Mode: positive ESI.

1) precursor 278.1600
57.0337	10	C3H5O+
69.0697	14	C5H9+
95.0855	14	C7H11+
97.0646	92	C6H9O+
101.0595	18	C5H9O2+
109.0648	11	C7H9O+
113.0600	11	C6H9O2+
115.0751	100	C6H11O2+
117.0544	16	C5H9O3+
123.0803	21
125.0599	28	C7H9O2+
143.0699	14	C7H11O3+
164.1066	19	C10H14NO+
165.0902	17	C10H13O2+
169.0856	15	C9H13O3+
183.1009	13	C10H15O3+
243.1231	16	C12H19O5+
260.1655	13
Result: Ion C12H24NO6+, likely [M+NH4]+ of C12H20O6; structure open. Estimated probability 0.92. It comes off at 58 s. Energy setting: 32.

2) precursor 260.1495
95.0852	66	C7H11+
97.0648	100	C6H9O+
109.0645	53	C7H9O+
109.1010	78	C8H13+
115.0754	37	C6H11O2+
123.0800	51
137.0959	81	C9H13O+
155.1067	39	C9H15O2+
165.0908	77	C10H13O2+
167.0696	74	C9H11O3+
169.0859	90	C9H13O3+
179.1063	55	C11H15O2+
183.1014	69	C10H15O3+
185.0804	84	C9H13O4+
197.1170	41	C11H17O3+
207.1023	42	C12H15O3+
225.1117	78	C12H17O4+
243.1233	84	C12H19O5+
Result: The ion is C12H22NO5+. Estimated probability 1.00. It comes off at 59 s. Energy setting: 32.

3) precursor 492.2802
55.0544	22	C4H7+
57.0336	24	C3H5O+
59.0491	26	C3H7O+
71.0490	25	C4H7O+
95.0854	21	C7H11+
97.0645	85	C6H9O+
99.0440	69	C5H7O2+
101.0595	27	C5H9O2+
109.0648	19	C7H9O+
111.0802	29	C7H11O+
113.0596	42	C6H9O2+
115.0752	31	C6H11O2+
123.0800	34
157.0860	25	C8H13O3+
169.0868	17
214.0555	33	C5H12NO8+
300.9879	19
492.2783	100	C23H42NO10+ precursor
Result: The ion is C23H42NO10+. Estimated probability 0.93. It comes off at 59 s. Energy setting: 32.

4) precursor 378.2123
55.0544	18	C4H7+
57.0336	22	C3H5O+
59.0492	15	C3H7O+
67.0542	11	C5H7+
71.0490	23	C4H7O+
83.0491	11	C5H7O+
85.0648	23	C5H9O+
95.0855	12	C7H11+
97.0647	46	C6H9O+
99.0438	39	C5H7O2+
101.0596	20	C5H9O2+
111.0805	12	C7H11O+
113.0594	20	C6H9O2+
115.0753	18	C6H11O2+
123.0798	16
131.0699	13	C6H11O3+
141.0906	10	C8H13O2+
378.2110	100	C17H32NO8+ precursor
Result: The ion is C17H32NO8+. Estimated probability 0.91. It comes off at 60 s. Energy setting: 32.
Ranked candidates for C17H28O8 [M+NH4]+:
- C(OCC(COCC1CO1)(COCC1CO1)COCC1CO1)C1CO1 (12%)
- none of these (88%)

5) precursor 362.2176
55.0544	21	C4H7+
57.0335	21	C3H5O+
59.0492	18	C3H7O+
67.0540	17	C5H7+
69.0698	18	C5H9+
71.0489	25	C4H7O+
73.0645	16	C4H9O+
95.0855	17	C7H11+
97.0646	73	C6H9O+
99.0439	100	C5H7O2+
101.0597	36	C5H9O2+
109.0646	15	C7H9O+
111.0804	27	C7H11O+
113.0594	37	C6H9O2+
115.0751	21	C6H11O2+
123.0802	29
157.0853	31	C8H13O3+
362.2187	64	C17H32NO7+ precursor
Result: Tentative composition C17H32NO7+. Estimated probability 0.57. It comes off at 60 s. Energy setting: 32.

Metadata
Organism or sample type: Mus musculus
Acquired on: Thermo Q Exactive HF hybrid Orbitrap
This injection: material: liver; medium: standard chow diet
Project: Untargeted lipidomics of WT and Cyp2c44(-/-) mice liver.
